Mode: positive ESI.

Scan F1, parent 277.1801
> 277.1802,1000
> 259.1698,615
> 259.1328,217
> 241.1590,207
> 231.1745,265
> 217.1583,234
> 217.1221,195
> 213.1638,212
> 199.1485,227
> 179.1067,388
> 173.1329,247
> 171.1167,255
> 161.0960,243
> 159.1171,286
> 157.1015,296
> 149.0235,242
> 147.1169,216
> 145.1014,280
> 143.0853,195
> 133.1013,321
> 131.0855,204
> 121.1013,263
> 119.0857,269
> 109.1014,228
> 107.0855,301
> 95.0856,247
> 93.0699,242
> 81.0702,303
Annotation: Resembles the [M+H-H2O]+ spectrum of Walleminone (C=C1CC(O)C(O)C(C)C(=O)CC2C1CC2(C)C, m/z 235.1693); the precursor differs by +C2H2O. Ion formula C17H25O3+. The link is tentative. It comes off at 557 s.

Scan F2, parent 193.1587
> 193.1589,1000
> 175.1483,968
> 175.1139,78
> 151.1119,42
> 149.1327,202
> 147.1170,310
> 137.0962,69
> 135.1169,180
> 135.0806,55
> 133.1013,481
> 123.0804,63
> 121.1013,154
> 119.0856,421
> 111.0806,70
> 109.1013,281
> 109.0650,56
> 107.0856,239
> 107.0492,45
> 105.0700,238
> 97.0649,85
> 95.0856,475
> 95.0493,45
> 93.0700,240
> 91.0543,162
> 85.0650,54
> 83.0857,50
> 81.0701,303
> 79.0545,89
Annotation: Level 3: related to the [M+H]+ ion of b-Caryophyllene oxide, C=C1CCC2OC2(C)CCC2C1CC2(C)C, with -C2H4 (-28.0313 Da). Formula C13H20O, [M+H]+. The formula is firmer than the structure. It comes off at 562 s.

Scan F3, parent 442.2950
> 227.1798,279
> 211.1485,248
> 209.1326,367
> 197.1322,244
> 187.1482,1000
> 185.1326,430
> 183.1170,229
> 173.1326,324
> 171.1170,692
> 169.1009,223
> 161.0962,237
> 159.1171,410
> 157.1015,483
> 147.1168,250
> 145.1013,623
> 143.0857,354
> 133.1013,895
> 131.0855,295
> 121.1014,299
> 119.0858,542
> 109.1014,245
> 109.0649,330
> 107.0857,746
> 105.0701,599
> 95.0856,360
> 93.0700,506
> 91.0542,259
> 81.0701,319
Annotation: Composition C27H40NO4+; not identified further. Estimated probability 0.95. It comes off at 563 s.

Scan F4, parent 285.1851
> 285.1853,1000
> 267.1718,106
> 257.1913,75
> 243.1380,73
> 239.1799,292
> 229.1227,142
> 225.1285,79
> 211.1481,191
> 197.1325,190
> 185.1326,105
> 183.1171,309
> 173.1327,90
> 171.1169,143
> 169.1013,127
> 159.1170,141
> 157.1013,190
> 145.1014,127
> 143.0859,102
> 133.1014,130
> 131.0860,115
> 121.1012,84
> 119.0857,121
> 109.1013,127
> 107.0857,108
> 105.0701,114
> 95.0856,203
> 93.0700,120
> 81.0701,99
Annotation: Composition C19H25O2+; not identified further. Estimated probability 0.99. It comes off at 568 s.

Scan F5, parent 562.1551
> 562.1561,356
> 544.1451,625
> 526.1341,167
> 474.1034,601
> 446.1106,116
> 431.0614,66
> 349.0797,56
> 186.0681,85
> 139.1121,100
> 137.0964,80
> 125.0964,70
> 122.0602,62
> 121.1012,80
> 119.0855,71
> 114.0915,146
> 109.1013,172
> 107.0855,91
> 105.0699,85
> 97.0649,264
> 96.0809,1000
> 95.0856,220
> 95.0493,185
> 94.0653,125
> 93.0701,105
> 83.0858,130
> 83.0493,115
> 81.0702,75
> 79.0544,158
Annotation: Peaks explained: 544.1451 C26H26NO12+, 474.1034 C22H20NO11+, 96.0809 C6H10N+. Formula only (level 4): ion C26H28NO13+; adduct uncertain. It comes off at 569 s.

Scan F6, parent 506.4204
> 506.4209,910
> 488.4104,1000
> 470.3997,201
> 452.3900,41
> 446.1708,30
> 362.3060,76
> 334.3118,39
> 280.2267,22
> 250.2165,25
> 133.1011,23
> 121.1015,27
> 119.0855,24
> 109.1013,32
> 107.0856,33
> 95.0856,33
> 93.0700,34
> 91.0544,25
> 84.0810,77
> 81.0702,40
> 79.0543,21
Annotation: Fragment formulas: 488.4104 C31H54NO3+, 470.3997 C31H52NO2+, 84.0810 C5H10N+. Composition C31H56NO4+; not identified further. Estimated probability 0.90. It comes off at 571 s.

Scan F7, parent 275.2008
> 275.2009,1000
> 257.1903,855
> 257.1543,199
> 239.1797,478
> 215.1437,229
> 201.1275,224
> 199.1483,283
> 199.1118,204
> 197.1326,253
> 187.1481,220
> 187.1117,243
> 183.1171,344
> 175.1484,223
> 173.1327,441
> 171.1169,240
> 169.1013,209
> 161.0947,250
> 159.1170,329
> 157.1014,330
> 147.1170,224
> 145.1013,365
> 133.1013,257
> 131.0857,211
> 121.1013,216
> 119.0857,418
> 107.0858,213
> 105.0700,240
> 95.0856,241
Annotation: Assigned ions: 257.1903 C18H25O+, 239.1797 C18H23+, 173.1327 C13H17+. Composition C18H27O2+; not identified further. Estimated probability 1.00. It comes off at 576 s.

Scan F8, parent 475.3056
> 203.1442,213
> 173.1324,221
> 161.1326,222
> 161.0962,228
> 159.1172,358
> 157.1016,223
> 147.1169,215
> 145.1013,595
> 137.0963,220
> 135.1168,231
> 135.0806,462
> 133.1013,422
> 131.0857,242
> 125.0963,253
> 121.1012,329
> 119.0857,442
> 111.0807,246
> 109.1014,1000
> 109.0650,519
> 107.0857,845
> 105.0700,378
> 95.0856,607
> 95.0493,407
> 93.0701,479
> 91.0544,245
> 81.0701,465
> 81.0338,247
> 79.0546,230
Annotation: Composition C28H43O6+; not identified further. Estimated probability 1.00. It comes off at 583 s.
Candidates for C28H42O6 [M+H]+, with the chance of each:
- Ambruticin, CCC1OC(C(C)=CC(C)C=CC2C(C)C2C=CC2OC(CC(=O)O)CC(O)C2O)CC=C1C (34%)
- none of these (66%)

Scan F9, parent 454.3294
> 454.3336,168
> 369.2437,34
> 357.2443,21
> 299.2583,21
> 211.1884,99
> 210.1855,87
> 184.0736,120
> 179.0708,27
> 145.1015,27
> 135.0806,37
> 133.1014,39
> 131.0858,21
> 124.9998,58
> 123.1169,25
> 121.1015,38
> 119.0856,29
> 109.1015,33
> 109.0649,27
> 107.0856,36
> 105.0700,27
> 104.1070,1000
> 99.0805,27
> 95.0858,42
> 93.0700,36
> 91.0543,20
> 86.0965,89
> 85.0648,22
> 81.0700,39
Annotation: Likely formula C22H48NO6P ([M+H]+, ion C22H49NO6P+). Class: Glycerophospholipids. Estimated probability 0.95. It comes off at 593 s.

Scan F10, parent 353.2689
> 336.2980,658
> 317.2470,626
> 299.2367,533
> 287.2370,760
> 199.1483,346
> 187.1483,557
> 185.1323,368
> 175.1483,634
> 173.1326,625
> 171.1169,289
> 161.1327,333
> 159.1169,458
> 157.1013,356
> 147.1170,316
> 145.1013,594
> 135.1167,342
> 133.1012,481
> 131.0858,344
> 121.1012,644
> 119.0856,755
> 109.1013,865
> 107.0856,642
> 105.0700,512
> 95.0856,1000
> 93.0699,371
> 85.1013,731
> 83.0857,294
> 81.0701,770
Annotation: Peaks explained: 287.2370 C20H31O+, 109.1013 C8H13+, 95.0856 C7H11+, 81.0701 C6H9+. Likely formula C21H36O4 ([M+H]+, ion C21H37O4+). Estimated probability 0.83. It comes off at 594 s.

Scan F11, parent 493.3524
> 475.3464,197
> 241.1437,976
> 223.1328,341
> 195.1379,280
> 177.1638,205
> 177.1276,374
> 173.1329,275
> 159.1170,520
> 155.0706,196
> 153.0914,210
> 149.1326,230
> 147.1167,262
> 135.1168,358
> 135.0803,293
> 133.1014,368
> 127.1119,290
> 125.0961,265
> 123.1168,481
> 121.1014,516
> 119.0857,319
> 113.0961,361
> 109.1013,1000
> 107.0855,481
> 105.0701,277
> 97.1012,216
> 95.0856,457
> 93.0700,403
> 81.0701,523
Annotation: Assigned ions: 241.1437 C13H21O4+, 109.1013 C8H13+, 81.0701 C6H9+. Composition C29H49O6+; not identified further. Estimated probability 1.00. It comes off at 597 s.

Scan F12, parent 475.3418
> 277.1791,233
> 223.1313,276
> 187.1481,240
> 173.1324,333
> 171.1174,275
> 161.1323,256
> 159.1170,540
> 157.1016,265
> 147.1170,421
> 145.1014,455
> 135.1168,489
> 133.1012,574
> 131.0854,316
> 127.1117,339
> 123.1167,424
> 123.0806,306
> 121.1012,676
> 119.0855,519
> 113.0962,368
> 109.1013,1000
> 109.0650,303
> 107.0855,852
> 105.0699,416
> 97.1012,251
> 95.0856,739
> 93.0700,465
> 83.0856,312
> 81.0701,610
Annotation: Tentative composition C29H47O5+. Estimated probability 0.90. Co-elutes with F11, which gives this ion as a fragment: possibly formed in the source. It comes off at 598 s.

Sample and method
Source given for the study: environmental samples
MS platform: Q Exactive
Study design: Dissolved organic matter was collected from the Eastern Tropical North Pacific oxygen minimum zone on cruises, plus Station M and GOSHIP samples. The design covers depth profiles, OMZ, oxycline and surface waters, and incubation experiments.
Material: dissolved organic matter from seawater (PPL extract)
Extract: solid phase extraction (PPL), methanol
Method: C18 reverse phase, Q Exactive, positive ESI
Project: Lab ETNP 2017 and 2018
Tags: DOM, marine metabolomes
